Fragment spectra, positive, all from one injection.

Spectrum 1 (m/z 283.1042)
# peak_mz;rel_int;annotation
85.026;49;
94.042;39;
110.037;71;
110.980;36;
119.015;44;
123.063;35;
129.105;32;
133.977;36;
149.027;41;
150.077;300;C5H12NO4+
151.062;999;C6H7N4O+
152.064;136;
152.964;33;
158.979;36;
164.984;44;
192.978;44;
201.007;45;
217.987;32;
223.103;36;
263.902;38;
265.902;34;
268.155;31;
Call: Ion C11H15N4O5+, likely [M+H]+ of C11H14N4O5; structure open. Likely class: Purine nucleosides. (p = 0.91). Eluted at 39 s.

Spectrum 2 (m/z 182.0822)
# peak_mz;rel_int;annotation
77.041;41;
91.055;999;C7H7+
92.059;139;
95.050;308;C6H7O+
96.053;48;
96.909;37;
98.985;120;
103.057;46;
104.057;57;
107.049;312;C7H7O+
108.050;47;
117.056;37;
118.065;87;
119.050;562;C8H7O+
120.052;65;
121.066;40;
123.045;465;C7H7O2+
125.001;209;
135.069;44;
136.076;544;C8H10NO+
137.082;69;
147.043;45;
Call: Tentative: Tyrosine (C9H11NO3, [M+H]+), NC(Cc1ccc(O)cc1)C(=O)O, or a close isomer. (Organic acids and derivatives / Carboxylic acids and derivatives). Eluted at 28 s.

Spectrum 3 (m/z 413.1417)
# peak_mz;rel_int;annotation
102.915;42;
119.040;35;
120.067;59;C4H10NO3+
121.067;42;
124.088;42;
131.004;34;
136.062;999;
137.047;34;
137.068;52;
162.042;688;
163.042;79;
191.979;42;
204.156;33;
216.081;38;
242.981;42;
271.998;34;
274.895;36;
281.099;345;C10H13N6O4+
282.103;65;
343.855;35;
346.958;33;
373.972;34;
Call: Formula C15H20N6O8, ion [M+H]+. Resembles N6-Threonylcarbamoyladenosine (n1(C2OC(CO)C(O)C2O)cnc2c(NC(=O)NC(C(=O)O)C(C)O)ncnc21) but not peak for peak; possibly an isomer. Eluted at 159 s.

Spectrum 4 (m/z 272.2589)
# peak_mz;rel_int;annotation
86.057;136;
99.854;69;
100.076;92;C5H10NO+
106.089;92;
118.082;123;
119.080;99;
132.040;73;
138.932;85;
159.020;80;
168.923;79;
194.857;67;
196.955;66;
198.991;171;
205.892;85;
212.244;73;
220.912;83;
252.075;67;
254.248;999;C16H32NO+
255.256;128;
255.289;70;
256.268;93;
272.256;72;precursor
Call: The ion is C16H34NO2+. (p = 0.98). Eluted at 335 s.

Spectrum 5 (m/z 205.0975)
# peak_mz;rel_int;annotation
91.054;164;C7H7+
103.052;70;
115.054;322;C9H7+
116.050;64;
117.060;271;
118.065;999;C8H8N+ (*c1c[nH]c2ccccc12)
119.071;156;
130.065;283;C9H8N+ indolylmethyl (quinolinium)
131.072;59;
132.082;449;C9H10N+ (*Cc1c[nH]c2ccccc12)
133.083;76;
142.066;285;C10H8N+
143.073;692;
144.044;92;
144.080;425;C10H10N+
145.083;125;
146.061;711;C9H8NO+
147.066;135;
159.093;182;C10H11N2+ tryptophan immonium
170.061;193;C11H8NO+
171.062;69;
188.070;86;C11H10NO2+
Call: Tryptophan, C11H12N2O2, [M+H]+, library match (level 2). SMILES NC(Cc1c[nH]c2ccccc12)C(=O)O. Eluted at 84 s.

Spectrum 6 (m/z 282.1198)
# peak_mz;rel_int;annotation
95.061;62;C5H7N2+
104.053;57;
110.035;54;C4H4N3O+
120.080;67;C8H10N+
133.095;51;
134.982;61;
135.058;61;
136.056;94;
137.046;64;C5H5N4O+
143.979;54;
144.981;53;
148.087;53;C8H10N3+
149.026;51;
150.078;999;C6H8N5+
151.061;408;C6H7N4O+
152.062;57;
156.958;58;
164.101;61;
197.134;54;
206.923;56;
245.149;55;
263.906;119;
Call: The ion is C11H16N5O4+. Likely class: Purine nucleosides. (p = 0.99). Eluted at 41 s.

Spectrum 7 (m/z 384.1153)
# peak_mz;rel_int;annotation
99.007;37;
135.068;35;
136.062;232;
138.064;33;
148.066;63;
162.079;377;
163.084;45;
188.058;209;
192.054;418;
195.088;33;
206.068;325;
208.060;46;
216.051;40;
217.056;39;
218.928;38;
234.063;235;
235.049;35;
235.069;62;
252.074;999;C9H10N5O4+
253.077;127;
269.942;36;
307.816;34;
Call: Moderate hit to S-N6-succinyladenosine, O=C(O)CC(Nc1ncnc2c1ncn2C1OC(CO)C(O)C1O)C(=O)O; C14H17N5O8 as [M+H]+. The formula is firmer than the structure. Eluted at 63 s.

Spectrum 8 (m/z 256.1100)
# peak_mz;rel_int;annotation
103.054;261;C8H7+
130.066;267;C9H8N+
131.074;999;
132.080;345;
139.032;794;C8H8Cl+
140.035;96;
141.029;260;
147.068;63;
150.023;163;
152.027;67;C8H7ClN+
166.042;498;C9H9ClN+
167.027;147;C9H8ClO+
167.050;724;
168.040;236;
169.048;236;
170.098;67;C12H12N+
182.036;57;
184.054;123;C9H11ClNO+
220.087;106;
238.099;584;C13H17ClNO+
239.102;151;
240.096;180;
Call: Formula C13H18ClNO2, ion [M+H]+. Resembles Radafaxine (CC1NC(C)(C)COC1(O)c1cccc(Cl)c1) but not peak for peak; possibly an isomer. Eluted at 201 s.

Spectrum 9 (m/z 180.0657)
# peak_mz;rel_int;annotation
77.040;65;C6H5+
78.047;88;
83.931;67;
95.937;44;
104.061;91;
105.034;999;C7H5O+
106.035;60;
107.037;63;
109.064;75;C7H9O+
111.964;60;
112.953;116;
116.947;69;
118.965;53;
122.951;49;
124.053;47;
128.956;75;
130.961;67;
133.008;84;
138.071;111;
149.987;62;
154.056;45;
Call: The ion is C9H10NO3+. (p = 0.98). Eluted at 133 s.

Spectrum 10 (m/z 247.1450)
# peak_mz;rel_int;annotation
91.054;67;C7H7+
115.056;122;C9H7+
116.059;65;
116.076;33;
117.071;92;C9H9+
118.066;584;C8H8N+
119.067;80;
132.085;40;
142.066;104;C10H8N+
143.075;178;
144.045;61;C9H6NO+
144.080;413;C10H10N+
145.084;62;
146.061;999;C9H8NO+
147.064;199;
155.059;79;
161.052;38;
161.084;34;
170.061;142;C11H8NO+
171.063;63;
188.073;190;C11H10NO2+
189.072;52;
Call: The ion is C14H19N2O2+. Likely class: Carboxylic acids and derivatives. (p = 1.00). Eluted at 123 s.

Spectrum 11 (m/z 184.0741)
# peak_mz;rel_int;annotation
80.977;217;
91.055;845;
91.859;112;
92.056;145;
94.046;122;
95.049;374;
98.984;999;H4O4P+
104.108;140;C5H14NO+
107.049;247;
108.050;119;
108.080;118;
109.065;304;
112.957;115;
116.973;115;
119.049;536;
120.055;162;
123.044;301;
125.000;759;C2H6O4P+
126.095;121;
136.076;706;
141.046;127;
184.075;160;precursor
Call: The ion is C5H15NO4P+. (p = 0.99). Eluted at 27 s.

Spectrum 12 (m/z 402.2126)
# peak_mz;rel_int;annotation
84.082;56;C5H10N+
95.086;37;
99.044;62;C5H7O2+
102.093;98;C5H12NO+
123.118;186;C9H15+
124.115;34;
141.131;30;
145.050;425;C6H9O4+
162.078;60;C6H12NO4+
202.108;999;C9H16NO4+
203.110;104;
224.903;30;
228.127;105;
235.077;31;
254.930;30;
402.213;186;precursor
Call: Ion C19H32NO8+, likely [M+H]+ of C19H31NO8; structure open. Likely class: Carboxylic acids and derivatives. (p = 0.94). Eluted at 162 s.
Candidates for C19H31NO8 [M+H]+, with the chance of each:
- 22% CC1(C)CC(OC(=O)CCC(=O)O)CC(C)(C)N1CCOC(=O)CCC(=O)O (in silico)
- 78% something else

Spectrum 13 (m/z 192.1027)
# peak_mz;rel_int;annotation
92.059;131;
94.071;123;
95.989;122;
107.049;237;C7H7O+
107.075;261;
108.055;113;
108.080;572;C7H10N+
109.086;117;
122.059;97;C7H8NO+
123.061;108;
131.078;110;
132.083;120;
134.061;999;C8H8NO+
135.050;130;
140.915;131;
149.083;97;
150.093;649;C9H12NO+
160.905;97;
164.071;187;C9H10NO2+
165.075;118;
181.073;184;
192.104;735;precursor
Call: The ion is C11H14NO2+. (p = 0.99). Eluted at 164 s.

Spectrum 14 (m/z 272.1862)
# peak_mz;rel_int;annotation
55.890;154;
83.087;146;C6H11+
91.053;140;C7H7+
95.088;146;
105.074;197;
107.085;158;C8H11+
109.103;713;C8H13+
123.115;244;C9H15+
125.096;193;C8H13O+
131.086;262;C10H11+
135.117;171;C10H15+
137.098;240;C9H13O+
139.075;209;C8H11O2+
149.134;528;C11H17+
151.149;244;C11H19+
153.089;179;
167.143;508;C11H19O+
177.122;181;
193.155;347;
195.139;999;C12H19O2+
196.144;313;
255.159;156;C14H23O4+
Call: Ion C14H26NO4+, likely [M+NH4]+ of C14H22O4; structure open. (p = 0.92). Eluted at 321 s.

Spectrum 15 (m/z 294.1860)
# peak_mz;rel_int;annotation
91.054;618;C7H7+
105.070;662;C8H9+
115.054;141;C9H7+
117.071;867;C9H9+
129.069;164;C10H9+
153.072;208;C12H9+
155.088;265;
178.078;213;
179.085;313;C14H11+
180.093;139;
191.087;999;C15H11+
192.091;403;
203.087;272;
204.094;376;
205.103;525;C16H13+
206.103;120;
216.089;133;
218.110;716;
219.113;158;
231.117;115;C18H15+
233.134;743;C18H17+
234.136;175;
Call: The ion is C20H24NO+. Likely class: Dibenzocycloheptenes. (p = 1.00). Eluted at 298 s.

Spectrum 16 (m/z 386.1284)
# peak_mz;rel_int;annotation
106.069;51;C4H12NS+
108.044;109;C6H6NO+
133.075;59;C8H9N2+
147.093;41;C9H11N2+
156.013;107;C6H6NO2S+
157.047;80;
187.081;43;C9H15O2S+
202.097;78;C11H12N3O+
214.086;50;C13H12NO2+
215.093;94;C11H11N4O+
216.107;42;
218.097;39;
228.260;39;
229.109;999;C12H13N4O+
230.115;434;
231.124;429;C12H15N4O+
232.129;50;
245.103;70;C12H13N4O2+
293.071;58;C12H13N4O3S+
305.130;65;
320.148;39;
386.128;318;precursor
Call: Ion C18H20N5O3S+, likely [M+H]+ of C18H19N5O3S; structure open. (p = 0.94). Eluted at 344 s.
Candidates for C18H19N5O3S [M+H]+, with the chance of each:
- 11% Nc1ccc(S(=O)(=O)Nc2nc3ccccc3nc2N2CCOCC2)cc1
- 89% something else

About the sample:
Organism: Homo sapiens
Mass spectrometer: maXis
Study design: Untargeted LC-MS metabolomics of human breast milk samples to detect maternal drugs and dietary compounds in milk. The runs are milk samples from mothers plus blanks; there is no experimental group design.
Method: RPLC positive mode, maXis impact HD
Material: breast milk
Project: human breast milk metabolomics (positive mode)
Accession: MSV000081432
